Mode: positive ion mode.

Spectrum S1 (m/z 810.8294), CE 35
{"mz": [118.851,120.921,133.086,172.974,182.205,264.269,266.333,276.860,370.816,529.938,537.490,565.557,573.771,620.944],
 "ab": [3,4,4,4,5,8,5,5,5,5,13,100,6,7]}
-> Not annotated. Retention time: 14.4 min.

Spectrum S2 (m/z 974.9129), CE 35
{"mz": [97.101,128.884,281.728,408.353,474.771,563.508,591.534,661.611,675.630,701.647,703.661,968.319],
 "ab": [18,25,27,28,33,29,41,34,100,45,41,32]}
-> Level 3: TG 59:2 | C62H116O6 | [M+NH4]+. Retention time: 14.4 min.
Annotated peaks: 97.101: C7H13+ | 591.534: C38H71O4+ | 675.630: C44H83O4+ | 701.647: C46H85O4+ | 703.661: C46H87O4+

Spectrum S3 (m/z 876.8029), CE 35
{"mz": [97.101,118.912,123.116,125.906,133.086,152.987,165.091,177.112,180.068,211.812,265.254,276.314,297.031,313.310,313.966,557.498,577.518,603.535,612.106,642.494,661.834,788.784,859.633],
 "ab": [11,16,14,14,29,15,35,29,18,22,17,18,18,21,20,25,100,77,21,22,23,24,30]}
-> Ion formula C55H106NO6+; adduct and structure open. Retention time: 14.4 min.
Annotated peaks: 97.101: C7H13+ | 123.116: C9H15+ | 165.091: C10H13O2+ | 313.310: C20H41O2+ | 577.518: C37H69O4+ | 603.535: C39H71O4+ | 788.784: C52H102NO3+ loss of C3H4O3

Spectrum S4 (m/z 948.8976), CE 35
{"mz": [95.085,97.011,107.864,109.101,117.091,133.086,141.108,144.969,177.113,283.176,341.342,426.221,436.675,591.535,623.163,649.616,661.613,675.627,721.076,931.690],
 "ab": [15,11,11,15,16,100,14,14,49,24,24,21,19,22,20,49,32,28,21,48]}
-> Best ion formula, uncertain: C60H118NO6+. Retention time: 14.5 min.
Annotated peaks: 95.085: C7H11+ | 109.101: C8H13+ | 117.091: C6H13O2+ | 341.342: C22H45O2+ | 591.535: C38H71O4+ | 661.613: C43H81O4+ | 675.627: C44H83O4+

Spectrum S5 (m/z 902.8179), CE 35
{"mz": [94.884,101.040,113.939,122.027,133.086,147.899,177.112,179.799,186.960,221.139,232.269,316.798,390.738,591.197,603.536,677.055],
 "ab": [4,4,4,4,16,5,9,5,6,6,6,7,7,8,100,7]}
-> triacylglycerol; TG 54:3; C57H104O6; [M+NH4]+. Retention time: 14.5 min.
Annotated peaks: 603.536: C39H71O4+

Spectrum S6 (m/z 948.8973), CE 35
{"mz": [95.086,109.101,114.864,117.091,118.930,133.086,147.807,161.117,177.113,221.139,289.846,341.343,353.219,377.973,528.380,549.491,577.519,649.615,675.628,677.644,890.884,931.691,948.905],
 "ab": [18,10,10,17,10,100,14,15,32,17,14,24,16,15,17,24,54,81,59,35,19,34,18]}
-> Likely formula C60H114O6 ([M+NH4]+, ion C60H118NO6+). Class: Glycerolipids. Retention time: 14.5 min.
Annotated peaks: 95.086: C7H11+ | 109.101: C8H13+ | 117.091: C6H13O2+ | 161.117: C8H17O3+ | 341.343: C22H45O2+ | 577.519: C37H69O4+ | 649.615: C42H81O4+ | 675.628: C44H83O4+ | 677.644: C44H85O4+ | 948.905: C60H118NO6+ precursor

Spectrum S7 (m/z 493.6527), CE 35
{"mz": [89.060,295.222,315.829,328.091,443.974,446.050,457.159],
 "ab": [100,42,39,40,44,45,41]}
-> Unknown. Retention time: 14.6 min.

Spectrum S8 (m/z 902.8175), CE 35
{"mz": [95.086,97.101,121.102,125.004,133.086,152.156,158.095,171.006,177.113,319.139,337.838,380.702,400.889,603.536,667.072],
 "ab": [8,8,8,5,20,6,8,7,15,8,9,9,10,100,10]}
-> Likely formula C57H104O6 ([M+NH4]+, ion C57H108NO6+). Retention time: 14.6 min.
Annotated peaks: 95.086: C7H11+ | 97.101: C7H13+ | 121.102: C9H13+ | 603.536: C39H71O4+

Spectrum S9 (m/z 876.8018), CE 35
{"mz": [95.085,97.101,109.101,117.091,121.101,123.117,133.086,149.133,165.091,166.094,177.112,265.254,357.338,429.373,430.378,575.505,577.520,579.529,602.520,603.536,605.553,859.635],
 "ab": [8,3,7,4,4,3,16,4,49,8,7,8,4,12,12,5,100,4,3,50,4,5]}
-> Likely formula C55H102O6 ([M+NH4]+, ion C55H106NO6+). Retention time: 14.6 min.
Annotated peaks: 95.085: C7H11+ | 109.101: C8H13+ | 117.091: C6H13O2+ | 149.133: C11H17+ | 165.091: C10H13O2+ | 265.254: C18H33O+ | 429.373: C29H49O2+ | 575.505: C37H67O4+ | 577.520: C37H69O4+ | 603.536: C39H71O4+ | 605.553: C39H73O4+

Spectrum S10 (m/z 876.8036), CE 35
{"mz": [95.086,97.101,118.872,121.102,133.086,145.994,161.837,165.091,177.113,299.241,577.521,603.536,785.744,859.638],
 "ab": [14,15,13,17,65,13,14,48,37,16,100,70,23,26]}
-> Ion formula C55H106NO6+; adduct and structure open. Retention time: 14.6 min.
Annotated peaks: 95.086: C7H11+ | 97.101: C7H13+ | 121.102: C9H13+ | 165.091: C10H13O2+ | 577.521: C37H69O4+ | 603.536: C39H71O4+ | 785.744: C55H95NO+•

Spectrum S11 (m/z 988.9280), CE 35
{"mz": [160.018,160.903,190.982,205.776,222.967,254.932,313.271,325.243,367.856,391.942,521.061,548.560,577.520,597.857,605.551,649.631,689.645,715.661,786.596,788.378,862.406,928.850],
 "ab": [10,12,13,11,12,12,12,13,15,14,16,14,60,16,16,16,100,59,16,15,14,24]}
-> Lipid: TG 60:2 (C63H118O6, [M+NH4]+). Retention time: 14.7 min.
Annotated peaks: 577.520: C37H69O4+ | 605.551: C39H73O4+ | 689.645: C45H85O4+ | 715.661: C47H87O4+

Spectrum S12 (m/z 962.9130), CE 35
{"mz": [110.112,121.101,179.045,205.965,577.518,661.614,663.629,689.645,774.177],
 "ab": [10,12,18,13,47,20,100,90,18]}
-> triacylglycerol; TG 58:1; C61H116O6; [M+NH4]+. Retention time: 14.7 min.
Annotated peaks: 121.101: C9H13+ | 577.518: C37H69O4+ | 661.614: C43H81O4+ | 663.629: C43H83O4+ | 689.645: C45H85O4+

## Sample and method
Organism: Homo sapiens
MS platform: Obitrap ID-X Tribrid
Study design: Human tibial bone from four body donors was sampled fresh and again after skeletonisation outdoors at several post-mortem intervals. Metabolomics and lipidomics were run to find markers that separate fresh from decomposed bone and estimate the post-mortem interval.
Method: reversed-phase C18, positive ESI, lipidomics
Decomposition stage: Skeletonised
Clinical group: deceased body donor
Material: tibial bone
Time: 219 days post-mortem
Title: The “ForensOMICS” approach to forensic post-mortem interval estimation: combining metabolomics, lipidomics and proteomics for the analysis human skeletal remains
